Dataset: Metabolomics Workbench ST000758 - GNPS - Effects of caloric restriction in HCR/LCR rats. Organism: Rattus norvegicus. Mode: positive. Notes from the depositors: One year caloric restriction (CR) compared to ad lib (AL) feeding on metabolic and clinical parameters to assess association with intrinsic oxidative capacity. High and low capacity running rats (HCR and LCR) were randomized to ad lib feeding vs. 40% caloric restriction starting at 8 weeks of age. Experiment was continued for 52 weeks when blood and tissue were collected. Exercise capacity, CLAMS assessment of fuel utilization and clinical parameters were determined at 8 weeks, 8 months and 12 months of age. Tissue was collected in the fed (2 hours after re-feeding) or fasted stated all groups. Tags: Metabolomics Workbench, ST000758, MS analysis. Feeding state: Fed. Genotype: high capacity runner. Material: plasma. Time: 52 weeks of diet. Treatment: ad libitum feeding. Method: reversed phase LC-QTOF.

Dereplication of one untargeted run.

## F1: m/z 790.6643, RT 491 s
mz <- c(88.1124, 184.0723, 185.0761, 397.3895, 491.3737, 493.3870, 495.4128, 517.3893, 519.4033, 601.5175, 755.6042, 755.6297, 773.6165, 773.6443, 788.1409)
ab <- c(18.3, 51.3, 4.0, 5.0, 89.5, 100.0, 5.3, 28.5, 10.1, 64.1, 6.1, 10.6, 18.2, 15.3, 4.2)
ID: [M+H]+ of PC O-37:0, C45H92NO7P (rule-based lipid annotation). Sum composition; the individual chains are not resolved.
Peaks: 88.1124: C5H14N+ | 184.0723: C9H12O4+• | 755.6297: C45H88O6P+ (H2O + NH3 lost) | 773.6443: C45H90O7P+ (NH3 lost)

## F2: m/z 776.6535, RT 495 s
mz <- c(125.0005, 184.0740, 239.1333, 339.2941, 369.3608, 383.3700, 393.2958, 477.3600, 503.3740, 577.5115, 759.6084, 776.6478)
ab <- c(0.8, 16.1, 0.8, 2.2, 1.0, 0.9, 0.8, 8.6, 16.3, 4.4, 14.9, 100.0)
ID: ether phosphatidylcholine; PC O-36:0; C44H90NO7P; [M+H]+.
Peaks: 125.0005: C2H6O4P+ | 184.0740: C5H15NO4P+ | 339.2941: C24H37N+• | 776.6478: C44H91NO7P+ (precursor)

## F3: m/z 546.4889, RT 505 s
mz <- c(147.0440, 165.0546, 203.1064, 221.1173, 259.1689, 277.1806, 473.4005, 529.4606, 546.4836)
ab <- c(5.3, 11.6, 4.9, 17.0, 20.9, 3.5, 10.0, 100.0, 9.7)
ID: Composition C35H64NO3+; not identified further. Confidence 1.00.
Peaks: 147.0440: C9H7O2+ | 165.0546: C9H9O3+ | 203.1064: C13H15O2+ | 221.1173: C13H17O3+ | 259.1689: C17H23O2+ | 473.4005: C31H53O3+ (C4H11N lost) | 529.4606: C35H61O3+ (NH3 lost) | 546.4836: C35H64NO3+ (precursor)

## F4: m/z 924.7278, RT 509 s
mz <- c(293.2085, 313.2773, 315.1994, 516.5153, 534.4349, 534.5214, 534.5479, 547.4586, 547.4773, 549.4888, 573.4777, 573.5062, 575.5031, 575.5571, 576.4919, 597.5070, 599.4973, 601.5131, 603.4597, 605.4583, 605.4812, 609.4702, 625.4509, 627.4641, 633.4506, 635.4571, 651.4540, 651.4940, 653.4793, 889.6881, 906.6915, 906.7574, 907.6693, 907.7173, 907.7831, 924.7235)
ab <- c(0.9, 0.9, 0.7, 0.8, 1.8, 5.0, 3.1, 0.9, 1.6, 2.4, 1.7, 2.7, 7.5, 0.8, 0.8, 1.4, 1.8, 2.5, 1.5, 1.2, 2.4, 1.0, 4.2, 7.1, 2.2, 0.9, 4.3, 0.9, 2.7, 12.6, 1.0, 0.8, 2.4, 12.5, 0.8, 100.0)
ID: Composition C55H99NNaO8+; not identified further. This ion alone may not settle the call. Confidence 0.91.
Peaks: 293.2085: C16H30NaO3+ | 516.5153: C35H66NO+ | 534.4349: C29H60NO7+ | 534.5214: C33H69NNaO2+ | 547.4586: C31H63O7+ | 573.4777: C36H63NO4+• | 575.5571: C42H71+ | 605.4812: C37H65O6+ | 627.4641: C39H63O6+ | 651.4940: C40H68NaO5+ | 653.4793: C39H66NaO6+ | 924.7235: C55H99NNaO8+ (precursor)

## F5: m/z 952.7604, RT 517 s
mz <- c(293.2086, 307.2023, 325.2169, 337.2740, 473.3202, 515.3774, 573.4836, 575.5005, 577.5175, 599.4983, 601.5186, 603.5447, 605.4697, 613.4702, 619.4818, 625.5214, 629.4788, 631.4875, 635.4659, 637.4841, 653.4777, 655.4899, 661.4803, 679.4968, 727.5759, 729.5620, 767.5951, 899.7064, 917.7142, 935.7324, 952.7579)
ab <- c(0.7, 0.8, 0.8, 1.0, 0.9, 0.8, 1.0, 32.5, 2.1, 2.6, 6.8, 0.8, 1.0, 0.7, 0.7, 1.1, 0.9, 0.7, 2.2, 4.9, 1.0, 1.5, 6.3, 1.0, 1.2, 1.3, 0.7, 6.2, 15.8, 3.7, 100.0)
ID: Composition C57H103NNaO8+; not identified further. This ion alone may not settle the call. Confidence 0.92.
Peaks: 575.5005: C35H68NaO4+ | 635.4659: C39H64NaO5+ | 637.4841: C39H66NaO5+ | 655.4899: C39H68NaO6+ | 729.5620: C43H78NaO7+ | 935.7324: C57H100NaO8+ (NH3 lost) | 952.7579: C57H103NNaO8+ (precursor)

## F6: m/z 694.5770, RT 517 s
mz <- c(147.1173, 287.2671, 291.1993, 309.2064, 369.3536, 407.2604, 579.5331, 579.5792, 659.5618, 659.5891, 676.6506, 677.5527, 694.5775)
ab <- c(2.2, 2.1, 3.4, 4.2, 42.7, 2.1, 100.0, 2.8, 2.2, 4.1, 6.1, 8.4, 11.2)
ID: C45H76NO4+; most likely C45H72O4 as [M+NH4]+. No structure assigned. Confidence 0.92.
Peaks: 309.2064: C18H29O4+ | 369.3536: C27H45+ | 579.5331: C37H71O4+ | 677.5527: C45H73O4+ (NH3 lost) | 694.5775: C45H76NO4+ (precursor)

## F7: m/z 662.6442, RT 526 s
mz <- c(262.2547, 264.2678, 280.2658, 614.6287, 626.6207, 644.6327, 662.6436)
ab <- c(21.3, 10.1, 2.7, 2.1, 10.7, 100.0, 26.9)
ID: C43H84NO3+; most likely C43H83NO3 as [M+H]+. No structure assigned. Confidence 0.98.
Peaks: 262.2547: C18H32N+ | 264.2678: C18H34N+ | 644.6327: C43H82NO2+ (H2O lost) | 662.6436: C43H84NO3+ (precursor)

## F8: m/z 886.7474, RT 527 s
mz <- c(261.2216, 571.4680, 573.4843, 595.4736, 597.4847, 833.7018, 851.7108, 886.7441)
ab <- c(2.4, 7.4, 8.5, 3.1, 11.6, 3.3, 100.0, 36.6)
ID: Best ion formula, uncertain: C55H100NO7+.
Peaks: 851.7108: C55H95O6+ (H2O + NH3 lost) | 886.7441: C55H100NO7+ (precursor)
